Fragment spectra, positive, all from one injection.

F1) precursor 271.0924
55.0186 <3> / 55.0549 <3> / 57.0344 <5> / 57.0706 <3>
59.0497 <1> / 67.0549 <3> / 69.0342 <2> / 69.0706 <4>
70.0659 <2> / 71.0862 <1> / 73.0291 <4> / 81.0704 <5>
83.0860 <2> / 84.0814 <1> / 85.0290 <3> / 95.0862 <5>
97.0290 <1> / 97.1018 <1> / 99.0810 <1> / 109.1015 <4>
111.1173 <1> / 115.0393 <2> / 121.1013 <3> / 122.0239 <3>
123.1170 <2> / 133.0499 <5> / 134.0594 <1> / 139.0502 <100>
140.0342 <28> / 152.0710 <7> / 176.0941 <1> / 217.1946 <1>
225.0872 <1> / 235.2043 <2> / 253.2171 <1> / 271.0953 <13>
Likely formula C11H14N2O6 ([M+H]+, ion C11H15N2O6+). Confidence 0.81. Observed at 4.7 min.
Fragment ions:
271.0953: C11H15N2O6+ precursor
152.0710: C8H10NO2+ loss of C3H5NO4
140.0342: C6H6NO3+ loss of C5H9NO3
139.0502: C6H7N2O2+ loss of C5H8O4
133.0499: C5H9O4+ loss of C6H6N2O2
109.1015: C8H13+ loss of C3H2N2O6
95.0862: C7H11+ loss of C4H4N2O6
81.0704: C6H9+ loss of C5H6N2O6
73.0291: C3H5O2+ loss of C8H10N2O4
57.0344: C3H5O+

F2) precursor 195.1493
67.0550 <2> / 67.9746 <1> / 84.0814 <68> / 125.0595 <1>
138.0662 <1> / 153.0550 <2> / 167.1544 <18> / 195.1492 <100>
The ion is C11H19N2O+. Confidence 0.99. Observed at 5.1 min.
Fragment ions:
195.1492: C11H19N2O+ precursor
167.1544: C10H19N2+ loss of CO
84.0814: C5H10N+ loss of C6H9NO

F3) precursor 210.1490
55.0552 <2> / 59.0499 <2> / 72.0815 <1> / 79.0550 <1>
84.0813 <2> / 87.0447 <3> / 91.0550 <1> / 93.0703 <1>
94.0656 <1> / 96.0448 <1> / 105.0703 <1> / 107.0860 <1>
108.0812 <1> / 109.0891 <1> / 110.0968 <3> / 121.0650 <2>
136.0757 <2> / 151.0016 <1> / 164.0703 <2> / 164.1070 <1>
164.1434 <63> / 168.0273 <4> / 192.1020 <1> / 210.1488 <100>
The ion is C12H20NO2+. Confidence 0.99. Observed at 5.1 min.
Fragment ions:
210.1488: C12H20NO2+ precursor
164.1434: C11H18N+ loss of CH2O2
110.0968: C7H12N+ loss of C5H8O2
87.0447: C4H7O2+ loss of C8H13N

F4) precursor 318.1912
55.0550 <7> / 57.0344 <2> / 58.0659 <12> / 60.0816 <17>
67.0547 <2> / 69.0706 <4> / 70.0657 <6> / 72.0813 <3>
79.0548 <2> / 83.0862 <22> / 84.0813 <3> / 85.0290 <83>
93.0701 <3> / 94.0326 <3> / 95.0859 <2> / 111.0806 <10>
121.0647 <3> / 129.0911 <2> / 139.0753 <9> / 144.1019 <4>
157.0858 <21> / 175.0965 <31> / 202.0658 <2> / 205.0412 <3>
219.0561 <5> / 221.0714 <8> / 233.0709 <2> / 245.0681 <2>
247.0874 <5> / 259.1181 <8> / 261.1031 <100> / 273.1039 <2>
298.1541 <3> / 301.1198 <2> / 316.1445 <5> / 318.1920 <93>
Fragments are those of a acylcarnitine. Mass fits CAR 8:1;O2, C15H27NO6, as [M+H]+. Observed at 5.1 min.
Fragment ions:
318.1920: C15H28NO6+ precursor
259.1181: C12H19O6+ loss of C3H9N
175.0965: C8H15O4+ loss of C7H13NO2
157.0858: C8H13O3+ loss of C7H15NO3
144.1019: C7H14NO2+ loss of C8H14O4
139.0753: C8H11O2+ loss of C7H17NO4
111.0806: C7H11O+
85.0290: C4H5O2+
83.0862: C6H11+
70.0657: C4H8N+
60.0816: C3H10N+
58.0659: C3H8N+
55.0550: C4H7+

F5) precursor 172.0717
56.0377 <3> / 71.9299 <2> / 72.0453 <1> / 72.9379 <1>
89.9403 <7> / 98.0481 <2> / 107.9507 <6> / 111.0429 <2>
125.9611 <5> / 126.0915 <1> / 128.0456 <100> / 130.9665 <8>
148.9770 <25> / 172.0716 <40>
Metronidazole, Cc1ncc([N+](=O)[O-])n1CCO; C6H9N3O3, [M+H]+. No standard was run. Likely class: Azoles. Confidence 0.99. Observed at 5.0 min.
Fragment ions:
172.0716: C6H10N3O3+ precursor
128.0456: C4H6N3O2+ loss of C2H4O
Possible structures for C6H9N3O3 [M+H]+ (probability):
0.99 Metronidazole, Cc1ncc([N+](=O)[O-])n1CCO
0.01 none of these

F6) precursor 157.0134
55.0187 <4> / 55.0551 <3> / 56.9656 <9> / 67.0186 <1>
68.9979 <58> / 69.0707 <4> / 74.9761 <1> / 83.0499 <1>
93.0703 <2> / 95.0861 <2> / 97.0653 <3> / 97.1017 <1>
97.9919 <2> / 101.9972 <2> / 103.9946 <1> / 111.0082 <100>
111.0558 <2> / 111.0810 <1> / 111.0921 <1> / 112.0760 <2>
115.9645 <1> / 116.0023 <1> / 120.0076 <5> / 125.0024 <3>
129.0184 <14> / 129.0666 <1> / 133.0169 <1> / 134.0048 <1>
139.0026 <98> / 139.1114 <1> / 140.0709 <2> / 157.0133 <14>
The ion is C6H5O5+. May be an in-source fragment. Confidence 1.00. Observed at 1.3 min.
Fragment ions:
157.0133: C6H5O5+ precursor
129.0184: C5H5O4+ loss of CO
111.0082: C5H3O3+ loss of CH2O2
68.9979: C3HO2+ loss of C3H4O3

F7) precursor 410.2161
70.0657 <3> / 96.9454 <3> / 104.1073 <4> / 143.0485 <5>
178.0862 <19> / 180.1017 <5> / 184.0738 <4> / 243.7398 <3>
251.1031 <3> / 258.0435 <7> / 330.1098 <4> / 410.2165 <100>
urapidil, COc1ccccc1N1CCN(CCCNc2cc(=O)n(C)c(=O)n2C)CC1; C20H29N5O3, [M+Na]+. No standard was run. This ion alone may not settle the call. Confidence 0.93. Observed at 5.2 min.
Fragment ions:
410.2165: C20H29N5NaO3+ precursor
184.0738: C10H11NNaO+
180.1017: C10H14NO2+
178.0862: C10H12NO2+
143.0485: C8H5N3+•
104.1073: C5H14NO+
70.0657: C4H8N+

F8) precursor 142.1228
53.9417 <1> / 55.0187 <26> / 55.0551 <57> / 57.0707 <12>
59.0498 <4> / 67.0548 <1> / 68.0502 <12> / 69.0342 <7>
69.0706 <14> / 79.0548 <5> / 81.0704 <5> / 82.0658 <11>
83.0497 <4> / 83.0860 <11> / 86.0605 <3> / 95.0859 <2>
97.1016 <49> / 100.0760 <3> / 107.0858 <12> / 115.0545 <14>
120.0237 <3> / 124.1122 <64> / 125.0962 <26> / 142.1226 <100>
The ion is C8H16NO+. Confidence 1.00. Observed at 5.0 min.
Fragment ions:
142.1226: C8H16NO+ precursor
125.0962: C8H13O+ loss of NH3
124.1122: C8H14N+ loss of H2O
107.0858: C8H11+ loss of H2O + NH3
100.0760: C5H10NO+ loss of C3H6
97.1016: C7H13+ loss of CH3NO
86.0605: C4H8NO+ loss of C4H8
83.0860: C6H11+ loss of C2H5NO
83.0497: C5H7O+ loss of C3H9N
82.0658: C5H8N+ loss of C3H8O
81.0704: C6H9+ loss of C2H7NO
79.0548: C6H7+ loss of C2H9NO
69.0706: C5H9+ loss of C3H7NO
69.0342: C4H5O+ loss of C4H11N
68.0502: C4H6N+ loss of C4H10O
59.0498: C3H7O+ loss of C5H9N
57.0707: C4H9+ loss of C4H7NO
55.0551: C4H7+ loss of C4H9NO
55.0187: C3H3O+ loss of C5H13N

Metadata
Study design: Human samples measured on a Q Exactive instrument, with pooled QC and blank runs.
Sample metadata: method: Q Exactive; run type: pooled QC
Project: data grenoble-08-06-2020-blabla
Accession: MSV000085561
